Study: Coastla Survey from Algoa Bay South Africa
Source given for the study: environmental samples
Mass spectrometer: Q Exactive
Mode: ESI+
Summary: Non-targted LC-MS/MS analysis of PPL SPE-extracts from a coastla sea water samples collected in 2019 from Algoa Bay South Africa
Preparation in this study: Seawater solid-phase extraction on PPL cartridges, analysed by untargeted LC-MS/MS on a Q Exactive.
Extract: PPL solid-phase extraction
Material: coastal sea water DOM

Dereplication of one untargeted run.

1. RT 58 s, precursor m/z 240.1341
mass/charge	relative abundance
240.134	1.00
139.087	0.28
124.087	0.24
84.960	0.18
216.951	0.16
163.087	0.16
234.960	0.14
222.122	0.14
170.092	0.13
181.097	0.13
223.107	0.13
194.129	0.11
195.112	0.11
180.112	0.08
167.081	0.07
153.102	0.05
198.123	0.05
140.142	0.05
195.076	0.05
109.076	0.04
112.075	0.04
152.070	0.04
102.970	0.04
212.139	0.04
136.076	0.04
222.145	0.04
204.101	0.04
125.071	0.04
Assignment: The ion is C11H18N3O3+. Estimated probability 0.96.
Assigned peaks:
109.076 = C6H9N2+
112.075 = C6H10NO+
124.087 = C6H10N3+
125.071 = C6H9N2O+
136.076 = C8H10NO+
139.087 = C7H11N2O+
152.070 = C8H10NO2+ loss of C3H8N2O
153.102 = C8H13N2O+ loss of C3H5NO2
163.087 = C9H11N2O+ loss of C2H7NO2
167.081 = C8H11N2O2+ loss of C3H7NO
170.092 = C7H12N3O2+ loss of C4H6O
181.097 = C9H13N2O2+ loss of C2H5NO
194.129 = C10H16N3O+ loss of CH2O2
195.076 = C9H11N2O3+ loss of C2H7N
198.123 = C9H16N3O2+ loss of C2H2O
212.139 = C10H18N3O2+ loss of CO
240.134 = precursor

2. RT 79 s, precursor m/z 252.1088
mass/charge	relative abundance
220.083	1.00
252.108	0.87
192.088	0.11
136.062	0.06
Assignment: The ion is C10H14N5O3+. Estimated probability 0.99.
Assigned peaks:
136.062 = C5H6N5+
192.088 = C8H10N5O+ loss of C2H4O2
220.083 = C9H10N5O2+ loss of CH4O
252.108 = precursor

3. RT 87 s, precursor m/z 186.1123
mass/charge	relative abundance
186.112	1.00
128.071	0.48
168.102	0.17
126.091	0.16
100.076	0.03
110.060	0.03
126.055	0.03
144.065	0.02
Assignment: The ion is C9H16NO3+. Estimated probability 1.00.
Assigned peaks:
100.076 = C5H10NO+ loss of C4H6O2
110.060 = C6H8NO+ loss of C3H8O2
126.055 = C6H8NO2+ loss of C3H8O
126.091 = C7H12NO+ loss of C2H4O2
128.071 = C6H10NO2+ loss of C3H6O
144.065 = C6H10NO3+ loss of C3H6
168.102 = C9H14NO2+ loss of H2O
186.112 = precursor

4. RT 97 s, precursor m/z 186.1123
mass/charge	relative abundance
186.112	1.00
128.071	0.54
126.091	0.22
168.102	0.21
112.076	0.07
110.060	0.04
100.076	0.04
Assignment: The ion is C9H16NO3+. Estimated probability 1.00.
Assigned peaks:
100.076 = C5H10NO+ loss of C4H6O2
110.060 = C6H8NO+ loss of C3H8O2
112.076 = C6H10NO+ loss of C3H6O2
126.091 = C7H12NO+ loss of C2H4O2
128.071 = C6H10NO2+ loss of C3H6O
168.102 = C9H14NO2+ loss of H2O
186.112 = precursor

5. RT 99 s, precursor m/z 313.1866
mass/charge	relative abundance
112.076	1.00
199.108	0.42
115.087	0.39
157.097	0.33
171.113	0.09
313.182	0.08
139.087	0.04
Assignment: Ion C14H25N4O4+, likely [M+H]+ of C14H24N4O4; structure open. Likely class: Carboxylic acids and derivatives. Estimated probability 0.86.
Assigned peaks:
112.076 = C6H10NO+
115.087 = C5H11N2O+
139.087 = C7H11N2O+
157.097 = C7H13N2O2+
171.113 = C8H15N2O2+
199.108 = C9H15N2O3+

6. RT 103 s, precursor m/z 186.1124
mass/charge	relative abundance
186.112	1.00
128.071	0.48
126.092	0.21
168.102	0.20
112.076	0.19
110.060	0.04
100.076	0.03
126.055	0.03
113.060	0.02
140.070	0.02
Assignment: The ion is C9H16NO3+. Estimated probability 1.00.
Assigned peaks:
100.076 = C5H10NO+ loss of C4H6O2
110.060 = C6H8NO+ loss of C3H8O2
112.076 = C6H10NO+ loss of C3H6O2
113.060 = C6H9O2+ loss of C3H7NO
126.055 = C6H8NO2+ loss of C3H8O
126.092 = C7H12NO+ loss of C2H4O2
128.071 = C6H10NO2+ loss of C3H6O
140.070 = C7H10NO2+ loss of C2H6O
168.102 = C9H14NO2+ loss of H2O
186.112 = precursor

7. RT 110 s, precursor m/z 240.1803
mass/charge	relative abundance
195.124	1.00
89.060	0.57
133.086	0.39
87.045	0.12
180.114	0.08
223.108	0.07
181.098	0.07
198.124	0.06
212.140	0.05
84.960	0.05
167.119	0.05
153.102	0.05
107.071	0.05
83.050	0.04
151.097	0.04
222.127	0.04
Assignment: Ion C10H26NO5+, likely [M+NH4]+ of C10H22O5; structure open. Likely class: Organooxygen compounds. Estimated probability 0.91.
Assigned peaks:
83.050 = C5H7O+
87.045 = C4H7O2+
89.060 = C4H9O2+
107.071 = C4H11O3+
151.097 = C6H15O4+ loss of C4H11NO
195.124 = C8H19O5+ loss of C2H7N
Chance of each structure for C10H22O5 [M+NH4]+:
0.43 3,6,9,12-Tetraoxatetradecan-1-ol, CCOCCOCCOCCOCCO
0.57 something else

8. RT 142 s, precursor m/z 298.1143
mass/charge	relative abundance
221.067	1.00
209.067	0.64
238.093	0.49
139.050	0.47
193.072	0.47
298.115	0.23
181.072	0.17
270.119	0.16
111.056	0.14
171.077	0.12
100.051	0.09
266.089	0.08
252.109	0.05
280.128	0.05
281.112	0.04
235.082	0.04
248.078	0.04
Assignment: The ion is C11H16N5O5+. Estimated probability 1.00.
Assigned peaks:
100.051 = C3H6N3O+
111.056 = C5H7N2O+
139.050 = C6H7N2O2+
171.077 = C7H11N2O3+
181.072 = C7H9N4O2+
193.072 = C8H9N4O2+
209.067 = C8H9N4O3+ loss of C3H7NO2
221.067 = C9H9N4O3+ loss of C2H7NO2
235.082 = C10H11N4O3+ loss of CH5NO2
238.093 = C9H12N5O3+ loss of C2H4O2
248.078 = C10H10N5O3+ loss of CH6O2
266.089 = C10H12N5O4+ loss of CH4O
270.119 = C10H16N5O4+ loss of CO
298.115 = precursor
